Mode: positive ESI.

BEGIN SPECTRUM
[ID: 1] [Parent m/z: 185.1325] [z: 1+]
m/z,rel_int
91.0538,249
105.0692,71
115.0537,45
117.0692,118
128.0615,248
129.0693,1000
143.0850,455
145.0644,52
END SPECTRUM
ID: Composition C14H17+; not identified further. RT = 11.1 min.
Peaks: 91.0538 C7H7+; 105.0692 C8H9+; 115.0537 C9H7+; 117.0692 C9H9+; 128.0615 C10H8+•; 129.0693 C10H9+; 143.0850 C11H11+

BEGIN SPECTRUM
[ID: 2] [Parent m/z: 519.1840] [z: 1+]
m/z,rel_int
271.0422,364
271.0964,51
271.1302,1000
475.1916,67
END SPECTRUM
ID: Likely formula C24H32O11 ([M+Na]+, ion C24H32NaO11+). RT = 11.1 min.
Peaks: 271.0422 C9H12NaO8+; 271.0964 C16H15O4+; 271.1302 C15H20NaO3+; 475.1916 C23H32NaO9+

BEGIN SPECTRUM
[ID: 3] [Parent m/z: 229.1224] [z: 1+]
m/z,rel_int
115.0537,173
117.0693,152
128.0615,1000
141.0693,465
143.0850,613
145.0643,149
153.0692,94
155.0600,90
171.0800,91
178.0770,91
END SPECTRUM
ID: Composition C15H17O2+; not identified further. RT = 11.3 min.
Peaks: 115.0537 C9H7+; 117.0693 C9H9+; 128.0615 C10H8+•; 141.0693 C11H9+; 143.0850 C11H11+; 145.0643 C10H9O+; 153.0692 C12H9+; 171.0800 C12H11O+

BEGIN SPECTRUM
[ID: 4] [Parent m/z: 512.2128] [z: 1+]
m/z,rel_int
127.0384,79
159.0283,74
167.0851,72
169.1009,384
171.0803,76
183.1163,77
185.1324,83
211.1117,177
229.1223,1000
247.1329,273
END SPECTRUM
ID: Likely formula C24H30O11 ([M+NH4]+, ion C24H34NO11+). RT = 11.3 min.
Peaks: 127.0384 C6H7O3+; 159.0283 C6H7O5+; 167.0851 C13H11+; 169.1009 C13H13+; 171.0803 C12H11O+; 183.1163 C14H15+; 185.1324 C14H17+; 211.1117 C15H15O+; 229.1223 C15H17O2+; 247.1329 C15H19O3+

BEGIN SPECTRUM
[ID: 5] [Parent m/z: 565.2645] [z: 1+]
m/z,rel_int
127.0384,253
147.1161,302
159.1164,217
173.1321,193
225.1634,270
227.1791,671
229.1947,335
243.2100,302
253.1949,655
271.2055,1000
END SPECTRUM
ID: Composition C29H41O11+; not identified further. RT = 11.3 min.
Peaks: 127.0384 C6H7O3+; 147.1161 C11H15+; 159.1164 C12H15+; 173.1321 C13H17+; 225.1634 C17H21+; 227.1791 C17H23+; 229.1947 C17H25+; 243.2100 C18H27+; 253.1949 C19H25+; 271.2055 C19H27O+

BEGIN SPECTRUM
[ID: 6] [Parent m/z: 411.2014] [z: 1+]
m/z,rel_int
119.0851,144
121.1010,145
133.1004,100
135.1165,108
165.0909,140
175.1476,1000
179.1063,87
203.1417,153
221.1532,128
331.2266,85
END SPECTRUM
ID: Composition C21H31O8+; not identified further. RT = 11.3 min.
Peaks: 119.0851 C9H11+; 121.1010 C9H13+; 133.1004 C10H13+; 135.1165 C10H15+; 165.0909 C10H13O2+; 175.1476 C13H19+; 179.1063 C11H15O2+; 203.1417 C14H19O+; 221.1532 C14H21O2+

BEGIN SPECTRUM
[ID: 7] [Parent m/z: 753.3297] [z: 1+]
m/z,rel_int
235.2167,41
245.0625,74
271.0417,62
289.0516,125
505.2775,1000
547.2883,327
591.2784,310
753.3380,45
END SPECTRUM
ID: Likely formula C35H54O16 ([M+Na]+, ion C35H54NaO16+). RT = 11.4 min.
Peaks: 245.0625 C8H14NaO7+; 271.0417 C9H12NaO8+; 289.0516 C9H14NaO9+; 505.2775 C28H41O8+; 547.2883 C30H43O9+; 591.2784 C31H43O11+

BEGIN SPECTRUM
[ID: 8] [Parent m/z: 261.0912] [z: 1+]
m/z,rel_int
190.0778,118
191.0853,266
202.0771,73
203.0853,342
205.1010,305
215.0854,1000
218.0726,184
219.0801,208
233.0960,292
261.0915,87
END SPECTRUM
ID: Likely formula C18H12O2 ([M+H]+, ion C18H13O2+). RT = 11.6 min.
Peaks: 190.0778 C15H10+•; 191.0853 C15H11+; 203.0853 C16H11+; 205.1010 C16H13+; 215.0854 C17H11+; 218.0726 C16H10O+•; 219.0801 C16H11O+; 233.0960 C17H13O+; 261.0915 C18H13O2+ (precursor)

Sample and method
Sample origin: Sorghum bicolor
MS platform: Orbitrap Fusion
Material: root
Strain: accession PI29
Method: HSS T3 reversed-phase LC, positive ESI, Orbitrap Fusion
Project: Sorghum Root Metabolomics
